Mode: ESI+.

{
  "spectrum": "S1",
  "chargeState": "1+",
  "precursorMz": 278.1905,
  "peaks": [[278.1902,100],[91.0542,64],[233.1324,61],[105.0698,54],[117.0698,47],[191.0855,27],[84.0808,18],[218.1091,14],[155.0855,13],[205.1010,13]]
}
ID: [M+H]+ of Amitriptyline (C20H23N); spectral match. CN(C)CCC=C1c2ccccc2CCc2ccccc21. (Dibenzocycloheptenes). RT 262 s.
Peak formulas, by exact mass: m/z 84.0808 C5H10N+ loss of C15H14 | m/z 91.0542 C7H7+ benzyl/tropylium | m/z 105.0698 C8H9+ loss of C12H15N | m/z 117.0698 C9H9+ loss of C11H15N | m/z 155.0855 C12H11+ loss of C8H13N | m/z 191.0855 C15H11+ loss of C5H13N | m/z 205.1010 C16H13+ from *C=C1c2ccccc2CCc2ccccc21 | m/z 218.1091 C17H14+• | m/z 233.1324 C18H17+ loss of C2H7N | m/z 278.1902 precursor

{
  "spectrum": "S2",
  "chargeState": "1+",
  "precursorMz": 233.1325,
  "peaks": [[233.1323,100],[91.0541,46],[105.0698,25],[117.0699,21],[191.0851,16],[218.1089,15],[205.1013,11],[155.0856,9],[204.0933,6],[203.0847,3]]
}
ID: Composition C18H17+; not identified further. Estimated probability 1.00. RT 263 s.
Peak formulas, by exact mass: m/z 91.0541 C7H7+ loss of C11H10 | m/z 105.0698 C8H9+ loss of C10H8 | m/z 117.0699 C9H9+ loss of C9H8 | m/z 155.0856 C12H11+ loss of C6H6 | m/z 191.0851 C15H11+ loss of C3H6 | m/z 203.0847 C16H11+ loss of C2H6 | m/z 204.0933 C16H12+• | m/z 205.1013 C16H13+ loss of C2H4 | m/z 218.1089 C17H14+• | m/z 233.1323 precursor

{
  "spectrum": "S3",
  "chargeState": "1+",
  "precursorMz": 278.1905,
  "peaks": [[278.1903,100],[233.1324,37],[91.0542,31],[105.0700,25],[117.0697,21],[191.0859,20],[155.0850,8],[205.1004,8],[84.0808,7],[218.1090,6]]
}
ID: [M+H]+, C20H23N, CN(C)CCC=C1c2ccccc2CCc2ccccc21, Amitriptyline [level 2]. (Dibenzocycloheptenes). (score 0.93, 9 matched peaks). RT 284 s.
Peak formulas, by exact mass: m/z 84.0808 C5H10N+ loss of C15H14 | m/z 91.0542 C7H7+ benzyl/tropylium | m/z 105.0700 C8H9+ loss of C12H15N | m/z 117.0697 C9H9+ loss of C11H15N | m/z 155.0850 C12H11+ loss of C8H13N | m/z 191.0859 C15H11+ loss of C5H13N | m/z 205.1004 C16H13+ from *C=C1c2ccccc2CCc2ccccc21 | m/z 218.1090 C17H14+• | m/z 233.1324 C18H17+ loss of C2H7N | m/z 278.1903 precursor

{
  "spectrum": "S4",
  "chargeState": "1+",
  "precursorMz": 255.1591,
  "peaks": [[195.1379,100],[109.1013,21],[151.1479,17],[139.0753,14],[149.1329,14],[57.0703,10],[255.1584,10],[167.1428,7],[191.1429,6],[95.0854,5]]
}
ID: C14H23O4+; most likely C14H22O4 as [M+H]+. No structure assigned. Estimated probability 0.91. RT 287 s.
Peak formulas, by exact mass: m/z 57.0703 C4H9+ loss of C10H14O4 | m/z 95.0854 C7H11+ loss of C7H12O4 | m/z 109.1013 C8H13+ loss of C6H10O4 | m/z 139.0753 C8H11O2+ loss of C6H12O2 | m/z 149.1329 C11H17+ loss of C3H6O4 | m/z 151.1479 C11H19+ loss of C3H4O4 | m/z 167.1428 C11H19O+ loss of C3H4O3 | m/z 191.1429 C13H19O+ loss of CH2O2 + H2O | m/z 195.1379 C12H19O2+ loss of C2H4O2 | m/z 255.1584 precursor

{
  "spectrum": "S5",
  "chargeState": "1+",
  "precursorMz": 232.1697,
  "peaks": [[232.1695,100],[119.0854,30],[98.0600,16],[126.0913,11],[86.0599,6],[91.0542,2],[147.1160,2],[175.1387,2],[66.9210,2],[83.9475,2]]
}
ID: C15H22NO+; most likely C15H21NO as [M+H]+. No structure assigned. Likely class: Benzene and substituted derivatives. Estimated probability 0.97. RT 310 s.
Peak formulas, by exact mass: m/z 86.0599 C4H8NO+ loss of C11H14 | m/z 91.0542 C7H7+ loss of C8H15NO | m/z 98.0600 C5H8NO+ loss of C10H14 | m/z 119.0854 C9H11+ loss of C6H11NO | m/z 126.0913 C7H12NO+ loss of C8H10 | m/z 147.1160 C11H15+ loss of C4H7NO | m/z 232.1695 precursor

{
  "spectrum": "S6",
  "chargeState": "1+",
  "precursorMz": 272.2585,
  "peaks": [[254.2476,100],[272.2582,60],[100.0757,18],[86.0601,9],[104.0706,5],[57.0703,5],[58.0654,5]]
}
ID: C16H34NO2+; most likely C16H33NO2 as [M+H]+. No structure assigned. Estimated probability 0.80. RT 312 s.
Peak formulas, by exact mass: m/z 57.0703 C4H9+ | m/z 58.0654 C3H8N+ | m/z 86.0601 C4H8NO+ loss of C12H26O | m/z 100.0757 C5H10NO+ loss of C11H24O | m/z 104.0706 C4H10NO2+ loss of C12H24 | m/z 254.2476 C16H32NO+ loss of H2O | m/z 272.2582 precursor
Structure candidates for C16H33NO2 [M+H]+, most likely first: CCCCCCCCCCCCN1CCOC(O)C1 (in silico) (0.11) | not listed (0.89)

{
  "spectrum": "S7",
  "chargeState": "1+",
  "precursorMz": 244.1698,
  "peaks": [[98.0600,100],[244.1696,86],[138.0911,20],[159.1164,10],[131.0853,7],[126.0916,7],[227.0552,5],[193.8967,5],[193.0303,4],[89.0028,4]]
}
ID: Tentative composition C16H22NO+. Estimated probability 0.88. RT 318 s.
Peak formulas, by exact mass: m/z 98.0600 C5H8NO+ loss of C11H14 | m/z 126.0916 C7H12NO+ loss of C9H10 | m/z 131.0853 C10H11+ loss of C6H11NO | m/z 138.0911 C8H12NO+ loss of C8H10 | m/z 159.1164 C12H15+ loss of C4H7NO | m/z 244.1696 precursor

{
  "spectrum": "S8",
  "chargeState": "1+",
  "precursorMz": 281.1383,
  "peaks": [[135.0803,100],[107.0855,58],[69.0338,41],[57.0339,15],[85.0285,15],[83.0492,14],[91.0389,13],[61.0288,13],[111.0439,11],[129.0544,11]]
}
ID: Composition C15H21O5+; not identified further. Estimated probability 1.00. RT 333 s.
Peak formulas, by exact mass: m/z 57.0339 C3H5O+ | m/z 61.0288 C2H5O2+ | m/z 69.0338 C4H5O+ | m/z 83.0492 C5H7O+ loss of C10H14O4 | m/z 85.0285 C4H5O2+ loss of C11H16O3 | m/z 91.0389 C3H7O3+ loss of C12H14O2 | m/z 107.0855 C8H11+ loss of C7H10O5 | m/z 111.0439 C6H7O2+ loss of C9H14O3 | m/z 129.0544 C6H9O3+ loss of C9H12O2 | m/z 135.0803 C9H11O+ loss of C6H10O4
Structure candidates for C15H22O6 [M+H-H2O]+, most likely first: Cc1ccc(C2OC(CO)C(O)C(C(O)CO)O2)cc1C (0.27) | Cc1ccc(C2OCC(O)C(C(O)C(O)CO)O2)cc1C (0.09) | Cc1ccc(C2OCC(O)C(C(O)C(O)CO)O2)c(C)c1 (0.07) | not listed (0.57)

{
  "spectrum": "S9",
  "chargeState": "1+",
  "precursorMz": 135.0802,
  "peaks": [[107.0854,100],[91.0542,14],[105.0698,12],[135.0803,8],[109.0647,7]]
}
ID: Composition C9H11O+; not identified further. Likely class: Benzene and substituted derivatives. Estimated probability 1.00. RT 333 s.
Peak formulas, by exact mass: m/z 91.0542 C7H7+ loss of C2H4O | m/z 105.0698 C8H9+ loss of CH2O | m/z 107.0854 C8H11+ loss of CO | m/z 109.0647 C7H9O+ loss of C2H2 | m/z 135.0803 precursor

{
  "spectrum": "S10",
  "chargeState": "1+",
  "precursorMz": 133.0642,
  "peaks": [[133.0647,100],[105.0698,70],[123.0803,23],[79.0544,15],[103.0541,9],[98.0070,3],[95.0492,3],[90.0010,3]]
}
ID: Composition C9H9O+; not identified further. Likely class: Benzene and substituted derivatives. Estimated probability 1.00. RT 334 s.
Peak formulas, by exact mass: m/z 79.0544 C6H7+ loss of C3H2O | m/z 95.0492 C6H7O+ loss of C3H2 | m/z 103.0541 C8H7+ loss of CH2O | m/z 105.0698 C8H9+ loss of CO | m/z 133.0647 precursor

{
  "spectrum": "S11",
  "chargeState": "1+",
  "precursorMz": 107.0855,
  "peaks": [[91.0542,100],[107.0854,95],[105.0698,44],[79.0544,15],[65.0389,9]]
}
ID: Composition C8H11+; not identified further. Estimated probability 1.00. RT 334 s.
Peak formulas, by exact mass: m/z 65.0389 C5H5+ loss of C3H6 | m/z 79.0544 C6H7+ loss of C2H4 | m/z 91.0542 C7H7+ loss of CH4 | m/z 107.0854 precursor

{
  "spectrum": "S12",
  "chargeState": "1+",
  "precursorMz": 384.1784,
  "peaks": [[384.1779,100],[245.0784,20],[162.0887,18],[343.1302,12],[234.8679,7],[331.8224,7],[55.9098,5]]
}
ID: C20H27NNaO5+; most likely C20H27NO5 as [M+Na]+. No structure assigned. Estimated probability 0.95. RT 341 s.
Peak formulas, by exact mass: m/z 162.0887 C8H13NNaO+ | m/z 245.0784 C12H14NaO4+ loss of C8H13NO | m/z 384.1779 precursor

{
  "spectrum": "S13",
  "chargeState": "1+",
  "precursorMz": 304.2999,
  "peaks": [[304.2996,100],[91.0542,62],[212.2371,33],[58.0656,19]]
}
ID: [M]+ of C21H38N: Benzododecinium, CCCCCCCCCCCC[N+](C)(C)Cc1ccccc1, or an isomer much like it. Likely class: Benzene and substituted derivatives. Estimated probability 0.97. RT 380 s.
Peak formulas, by exact mass: m/z 58.0656 C3H8N+ | m/z 91.0542 C7H7+ | m/z 212.2371 C14H30N+ loss of C7H8 | m/z 304.2996 precursor
Structure candidates for C21H38N [M]+, most likely first: Benzododecinium, CCCCCCCCCCCC[N+](C)(C)Cc1ccccc1 (0.97) | not listed (0.03)

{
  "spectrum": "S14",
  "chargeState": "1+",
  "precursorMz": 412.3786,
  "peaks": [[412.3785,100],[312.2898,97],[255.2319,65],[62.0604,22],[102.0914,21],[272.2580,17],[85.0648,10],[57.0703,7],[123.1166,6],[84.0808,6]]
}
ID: C25H50NO3+; most likely C25H49NO3 as [M+H]+. No structure assigned. Likely class: Fatty Acyls. Estimated probability 0.89. RT 392 s.
Peak formulas, by exact mass: m/z 57.0703 C4H9+ | m/z 62.0604 C2H8NO+ | m/z 84.0808 C5H10N+ | m/z 85.0648 C5H9O+ | m/z 102.0914 C5H12NO+ | m/z 123.1166 C9H15+ | m/z 255.2319 C16H31O2+ loss of C9H19NO | m/z 272.2580 C16H34NO2+ loss of C9H16O | m/z 312.2898 C19H38NO2+ loss of C6H12O | m/z 412.3785 precursor
Structure candidates for C25H49NO3 [M+H]+, most likely first: CCCCCCCCCCCCCC(=O)OCCN1C(C)(C)CC(O)CC1(C)C (in silico) (0.18) | not listed (0.82)

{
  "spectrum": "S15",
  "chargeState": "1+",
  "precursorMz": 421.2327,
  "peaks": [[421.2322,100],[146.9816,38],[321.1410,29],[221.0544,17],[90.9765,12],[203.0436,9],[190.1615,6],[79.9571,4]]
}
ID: C18H39NaO7P+; most likely C18H39O7P as [M+Na]+. No structure assigned. Likely class: Organic phosphoric acids and derivatives. Estimated probability 0.98. RT 395 s.
Peak formulas, by exact mass: m/z 146.9816 C2H5NaO4P+ | m/z 203.0436 C6H13NaO4P+ | m/z 221.0544 C6H15NaO5P+ | m/z 421.2322 precursor
Structure candidates for C18H39O7P [M+Na]+, most likely first: Tri(butoxyethyl)phosphate, CCCCOCCOP(=O)(OCCOCCCC)OCCOCCCC (0.17) | not listed (0.83)

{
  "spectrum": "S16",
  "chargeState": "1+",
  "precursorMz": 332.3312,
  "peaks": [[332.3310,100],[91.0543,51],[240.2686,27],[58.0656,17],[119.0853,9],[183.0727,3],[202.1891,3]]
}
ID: Composition C23H42N+; not identified further. Likely class: Benzene and substituted derivatives. Estimated probability 1.00. RT 427 s.
Peak formulas, by exact mass: m/z 58.0656 C3H8N+ | m/z 91.0543 C7H7+ | m/z 119.0853 C9H11+ | m/z 240.2686 C16H34N+ loss of C7H8 | m/z 332.3310 precursor

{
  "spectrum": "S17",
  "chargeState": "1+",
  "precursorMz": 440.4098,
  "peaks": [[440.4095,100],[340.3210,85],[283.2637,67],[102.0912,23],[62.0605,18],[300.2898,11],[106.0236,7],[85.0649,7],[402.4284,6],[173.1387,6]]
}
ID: C27H54NO3+; most likely C27H53NO3 as [M+H]+. No structure assigned. Likely class: Fatty Acyls. Estimated probability 0.96. RT 437 s.
Peak formulas, by exact mass: m/z 62.0605 C2H8NO+ | m/z 85.0649 C5H9O+ | m/z 102.0912 C5H12NO+ | m/z 283.2637 C18H35O2+ loss of C9H19NO | m/z 300.2898 C18H38NO2+ loss of C9H16O | m/z 340.3210 C21H42NO2+ loss of C6H12O | m/z 440.4095 precursor
Structure candidates for C27H53NO3 [M+H]+, most likely first: CCCCCCCCCCCCCCCC(=O)OCCN1C(C)(C)CC(O)CC1(C)C (in silico) (0.20) | not listed (0.80)

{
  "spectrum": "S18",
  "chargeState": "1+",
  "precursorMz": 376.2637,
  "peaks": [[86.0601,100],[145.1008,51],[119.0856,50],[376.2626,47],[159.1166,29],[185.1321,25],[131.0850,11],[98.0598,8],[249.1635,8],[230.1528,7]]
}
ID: Tentative composition C26H34NO+. Estimated probability 0.58. RT 439 s.
Peak formulas, by exact mass: m/z 86.0601 C4H8NO+ | m/z 98.0598 C5H8NO+ | m/z 119.0856 C9H11+ | m/z 131.0850 C10H11+ | m/z 145.1008 C11H13+ | m/z 159.1166 C12H15+ | m/z 185.1321 C14H17+ loss of C12H17NO | m/z 249.1635 C19H21+ loss of C7H13NO | m/z 376.2626 precursor

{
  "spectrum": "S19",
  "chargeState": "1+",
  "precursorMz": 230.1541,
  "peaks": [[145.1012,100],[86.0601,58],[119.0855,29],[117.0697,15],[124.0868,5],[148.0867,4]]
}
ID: Composition C15H20NO+; not identified further. Estimated probability 0.99. RT 443 s.
Peak formulas, by exact mass: m/z 86.0601 C4H8NO+ loss of C11H12 | m/z 117.0697 C9H9+ loss of C6H11NO | m/z 119.0855 C9H11+ loss of C6H9NO | m/z 145.1012 C11H13+ loss of C4H7NO

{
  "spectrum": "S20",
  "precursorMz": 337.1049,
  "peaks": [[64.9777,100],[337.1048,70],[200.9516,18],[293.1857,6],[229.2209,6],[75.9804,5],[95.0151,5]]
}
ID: Unassigned. RT 464 s.

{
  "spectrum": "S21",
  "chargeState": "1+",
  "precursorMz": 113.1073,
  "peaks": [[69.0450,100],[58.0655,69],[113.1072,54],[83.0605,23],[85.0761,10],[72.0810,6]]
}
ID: C6H13N2+; most likely C6H12N2 as [M+H]+. No structure assigned. Likely class: Organonitrogen compounds. Estimated probability 0.81. RT 708 s.
Peak formulas, by exact mass: m/z 58.0655 C3H8N+ loss of C3H5N | m/z 69.0450 C3H5N2+ loss of C3H8 | m/z 72.0810 C4H10N+ loss of C2H3N | m/z 83.0605 C4H7N2+ loss of C2H6 | m/z 85.0761 C4H9N2+ loss of C2H4 | m/z 113.1072 precursor
Structure candidates for C6H13N2 [M]+, most likely first: cyanomethyl-ethyl-dimethylazanium, CC[N+](C)(C)CC#N (0.15) | not listed (0.85)

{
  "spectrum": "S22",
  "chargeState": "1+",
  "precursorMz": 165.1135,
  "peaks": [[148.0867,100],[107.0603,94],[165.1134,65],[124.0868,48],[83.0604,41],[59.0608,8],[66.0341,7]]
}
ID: Composition C8H13N4+; not identified further. Estimated probability 1.00. RT 709 s.
Peak formulas, by exact mass: m/z 59.0608 C2H7N2+ loss of C6H6N2 | m/z 66.0341 C4H4N+ loss of C4H9N3 | m/z 83.0604 C4H7N2+ loss of C4H6N2 | m/z 107.0603 C6H7N2+ loss of C2H6N2 | m/z 124.0868 C6H10N3+ loss of C2H3N | m/z 148.0867 C8H10N3+ loss of NH3 | m/z 165.1134 precursor

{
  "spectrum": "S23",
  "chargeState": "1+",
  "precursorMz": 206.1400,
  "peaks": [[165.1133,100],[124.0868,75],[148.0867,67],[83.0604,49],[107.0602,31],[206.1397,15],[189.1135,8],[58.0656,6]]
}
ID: Composition C10H16N5+; not identified further. Estimated probability 1.00. RT 710 s.
Peak formulas, by exact mass: m/z 58.0656 C3H8N+ loss of C7H8N4 | m/z 83.0604 C4H7N2+ loss of C6H9N3 | m/z 107.0602 C6H7N2+ loss of C4H9N3 | m/z 124.0868 C6H10N3+ loss of C4H6N2 | m/z 148.0867 C8H10N3+ loss of C2H6N2 | m/z 165.1133 C8H13N4+ loss of C2H3N | m/z 189.1135 C10H13N4+ loss of NH3 | m/z 206.1397 precursor

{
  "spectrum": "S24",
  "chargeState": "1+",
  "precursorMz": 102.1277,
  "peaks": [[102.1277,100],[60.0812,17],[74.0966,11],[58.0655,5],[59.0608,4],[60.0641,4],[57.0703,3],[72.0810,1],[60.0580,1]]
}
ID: Composition C6H16N+; not identified further. Likely class: Organonitrogen compounds. Estimated probability 1.00. RT 710 s.
Peak formulas, by exact mass: m/z 57.0703 C4H9+ loss of C2H7N | m/z 58.0655 C3H8N+ loss of C3H8 | m/z 60.0812 C3H10N+ loss of C3H6 | m/z 72.0810 C4H10N+ loss of C2H6 | m/z 74.0966 C4H12N+ loss of C2H4 | m/z 102.1277 precursor

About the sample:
Source given for the study: environmental samples
Acquired on: Q Exactive
Method: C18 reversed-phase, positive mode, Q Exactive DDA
Material: soil
Data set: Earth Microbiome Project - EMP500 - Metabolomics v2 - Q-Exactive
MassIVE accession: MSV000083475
